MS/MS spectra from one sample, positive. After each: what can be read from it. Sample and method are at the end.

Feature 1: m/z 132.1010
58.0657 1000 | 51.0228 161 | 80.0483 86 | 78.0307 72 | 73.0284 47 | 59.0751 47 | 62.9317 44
Ion formula C6H14NO2+; adduct and structure open. (p = 1.00). Observed at 223 s.
Possible structures (probability): 0.14 Alanine betaine, CC(C(=O)[O-])[N+](C)(C)C as [M+H]+; 0.06 (2-methoxy-2-oxoethyl)-trimethylazanium, COC(=O)C[N+](C)(C)C as [M]+; 0.05 Beta-alanine betaine, C[N+](C)(C)CCC(=O)[O-] as [M+H]+; 0.03 (3-hydroxy-2-oxopropyl)-trimethylazanium, C[N+](C)(C)CC(=O)CO as [M]+; 0.72 none of these
Assigned peaks: 80.0483: C5H6N+ (CH8O2 lost); 73.0284: C3H5O2+ (C3H9N lost); 58.0657: C3H8N+ (C3H6O2 lost); 51.0228: C4H3+ (C2H11NO2 lost)

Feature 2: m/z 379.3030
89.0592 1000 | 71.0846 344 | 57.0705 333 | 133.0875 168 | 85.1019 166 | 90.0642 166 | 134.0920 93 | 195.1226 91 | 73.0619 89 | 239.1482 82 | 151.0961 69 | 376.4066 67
Ion formula C20H43O6+; adduct and structure open. Likely class: Organooxygen compounds. (p = 1.00). Observed at 144 s.
Assigned peaks: 239.1482: C10H23O6+; 195.1226: C8H19O5+; 151.0961: C6H15O4+; 89.0592: C4H9O2+; 85.1019: C6H13+; 71.0846: C5H11+; 57.0705: C4H9+

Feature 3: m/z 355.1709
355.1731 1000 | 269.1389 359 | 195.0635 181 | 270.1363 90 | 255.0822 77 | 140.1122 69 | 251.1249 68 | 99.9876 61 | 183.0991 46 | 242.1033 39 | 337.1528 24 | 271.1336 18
Ion C16H28NaO7+, likely [M+Na]+ of C16H28O7; structure open. (p = 0.95). Observed at 115 s.
Possible structures for C16H28O7 [M+Na]+ (probability): 0.13 CCCCCC(O)CC(=O)OC(C)CC(=O)OC(C)CC(=O)O (in silico); 0.87 none of these
Assigned peaks: 355.1731: precursor; 269.1389: C14H21O5+ (C2H7NaO2 lost); 255.0822: C10H16NaO6+

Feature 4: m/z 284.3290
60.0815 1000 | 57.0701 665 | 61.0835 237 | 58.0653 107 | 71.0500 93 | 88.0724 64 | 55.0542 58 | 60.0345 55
Ion C19H42N+, likely [M]+ of C19H42N; structure open. Likely class: Organonitrogen compounds. (p = 0.96). Observed at 177 s.
Possible structures for C19H42N [M]+ (probability): 0.17 cetrimonium, CCCCCCCCCCCCCCCC[N+](C)(C)C; 0.83 none of these
Assigned peaks: 60.0815: C3H10N+; 58.0653: C3H8N+; 57.0701: C4H9+; 55.0542: C4H7+

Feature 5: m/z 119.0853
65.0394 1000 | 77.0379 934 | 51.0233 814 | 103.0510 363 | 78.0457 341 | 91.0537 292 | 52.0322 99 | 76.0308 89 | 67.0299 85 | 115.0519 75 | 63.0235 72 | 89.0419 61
Ion formula C9H11+; adduct and structure open. (p = 0.99). Observed at 129 s.
Assigned peaks: 91.0537: C7H7+ (C2H4 lost); 77.0379: C6H5+ (C3H6 lost); 65.0394: C5H5+ (C4H6 lost); 63.0235: C5H3+ (C4H8 lost); 51.0233: C4H3+ (C5H8 lost)

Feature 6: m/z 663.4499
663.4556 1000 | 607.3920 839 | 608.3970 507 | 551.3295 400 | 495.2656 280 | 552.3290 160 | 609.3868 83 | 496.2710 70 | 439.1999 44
Level 2: Tris(2,4-di-tert-butylphenyl)phosphate | C42H63O4P | [M+H]+ | CC(C)(C)c1ccc(OP(=O)(Oc2ccc(C(C)(C)C)cc2C(C)(C)C)Oc2ccc(C(C)(C)C)cc2C(C)(C)C)c(C(C)(C)C)c1. (Organic phosphoric acids and derivatives). Observed at 228 s.
Assigned peaks: 663.4556: precursor; 607.3920: C38H56O4P+ (C4H8 lost); 551.3295: C34H48O4P+; 495.2656: C30H40O4P+; 439.1999: C26H32O4P+

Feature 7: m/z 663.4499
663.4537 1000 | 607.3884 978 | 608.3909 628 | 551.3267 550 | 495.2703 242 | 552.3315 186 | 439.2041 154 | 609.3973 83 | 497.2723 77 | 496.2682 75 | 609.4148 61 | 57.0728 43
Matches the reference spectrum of Tris(2,4-di-tert-butylphenyl)phosphate. Formula C42H63O4P, ion [M+H]+, structure CC(C)(C)c1ccc(OP(=O)(Oc2ccc(C(C)(C)C)cc2C(C)(C)C)Oc2ccc(C(C)(C)C)cc2C(C)(C)C)c(C(C)(C)C)c1. Observed at 232 s.
Assigned peaks: 663.4537: precursor; 607.3884: C38H56O4P+ (C4H8 lost); 551.3267: C34H48O4P+; 439.2041: C26H32O4P+

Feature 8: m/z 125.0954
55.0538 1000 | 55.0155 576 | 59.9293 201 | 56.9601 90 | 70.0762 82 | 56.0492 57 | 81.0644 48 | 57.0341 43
Ion formula C8H13O+; adduct and structure open. (p = 0.99). Observed at 96 s.
Possible structures (probability): 0.26 gamma-Octanolactone, CCCCC1CCC(=O)O1 as [M+H-H2O]+; 0.07 CCCC1CCCC(=O)O1 as [M+H-H2O]+; 0.05 2,6-Octadienal, CC=CCCC=CC=O as [M+H]+; 0.62 none of these
Assigned peaks: 57.0341: C3H5O+ (C5H8 lost); 55.0538: C4H7+ (C4H6O lost)

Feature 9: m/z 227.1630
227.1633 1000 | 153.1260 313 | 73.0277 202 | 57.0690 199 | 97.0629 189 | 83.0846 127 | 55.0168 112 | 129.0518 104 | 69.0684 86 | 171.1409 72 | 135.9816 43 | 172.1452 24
Ion formula C13H23O3+; adduct and structure open. (p = 1.00). Observed at 140 s.
Possible structures for C13H22O3 [M+H]+ (probability): 0.24 oxiran-2-ylmethyl dec-2-enoate, CCCCCCCC=CC(=O)OCC1CO1; 0.76 none of these
Assigned peaks: 227.1633: precursor; 153.1260: C10H17O+ (C3H6O2 lost); 97.0629: C6H9O+; 83.0846: C6H11+; 73.0277: C3H5O2+; 69.0684: C5H9+; 57.0690: C4H9+; 55.0168: C3H3O+

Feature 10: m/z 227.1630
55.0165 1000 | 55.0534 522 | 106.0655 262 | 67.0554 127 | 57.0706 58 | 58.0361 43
Ion C13H23O3+, likely [M+H]+ of C13H22O3; structure open. (p = 0.91). Observed at 140 s.
Assigned peaks: 67.0554: C5H7+; 57.0706: C4H9+; 55.0534: C4H7+; 55.0165: C3H3O+

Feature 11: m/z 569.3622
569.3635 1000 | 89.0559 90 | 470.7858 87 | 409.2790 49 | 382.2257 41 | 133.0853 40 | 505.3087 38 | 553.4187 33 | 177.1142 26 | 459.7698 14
Unknown. Observed at 164 s.

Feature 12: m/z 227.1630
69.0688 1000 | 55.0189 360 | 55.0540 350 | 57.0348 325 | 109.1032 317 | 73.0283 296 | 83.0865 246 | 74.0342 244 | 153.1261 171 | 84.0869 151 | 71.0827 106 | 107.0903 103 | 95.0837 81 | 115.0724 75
Ion formula C13H23O3+; adduct and structure open. (p = 1.00). Observed at 140 s.
Possible structures for C13H22O3 [M+H]+ (probability): 0.24 oxiran-2-ylmethyl dec-2-enoate, CCCCCCCC=CC(=O)OCC1CO1; 0.76 none of these
Assigned peaks: 153.1261: C10H17O+ (C3H6O2 lost); 95.0837: C7H11+; 83.0865: C6H11+; 73.0283: C3H5O2+; 69.0688: C5H9+; 57.0348: C3H5O+; 55.0540: C4H7+; 55.0189: C3H3O+

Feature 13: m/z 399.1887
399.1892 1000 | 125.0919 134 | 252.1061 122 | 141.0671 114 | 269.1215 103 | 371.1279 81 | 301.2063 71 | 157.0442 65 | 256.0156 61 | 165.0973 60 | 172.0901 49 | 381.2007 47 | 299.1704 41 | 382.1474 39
No confident match or formula. Observed at 101 s.

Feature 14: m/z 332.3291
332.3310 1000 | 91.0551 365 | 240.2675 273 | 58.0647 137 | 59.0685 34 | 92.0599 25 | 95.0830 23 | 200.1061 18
Benzyl-dimethyl-tetradecylammonium, CCCCCCCCCCCCCC[N+](C)(C)Cc1ccccc1 or a close isomer (C23H42N, [M]+). (p = 0.96). Observed at 177 s.
Possible structures for C23H42N [M]+ (probability): 0.96 Benzyl-dimethyl-tetradecylammonium, CCCCCCCCCCCCCC[N+](C)(C)Cc1ccccc1; 0.04 none of these
Assigned peaks: 332.3310: precursor; 240.2675: C16H34N+ (C7H8 lost); 91.0551: C7H7+; 58.0647: C3H8N+

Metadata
Species: Antarctic bacteria
Acquired on: Agilent QTOF
Study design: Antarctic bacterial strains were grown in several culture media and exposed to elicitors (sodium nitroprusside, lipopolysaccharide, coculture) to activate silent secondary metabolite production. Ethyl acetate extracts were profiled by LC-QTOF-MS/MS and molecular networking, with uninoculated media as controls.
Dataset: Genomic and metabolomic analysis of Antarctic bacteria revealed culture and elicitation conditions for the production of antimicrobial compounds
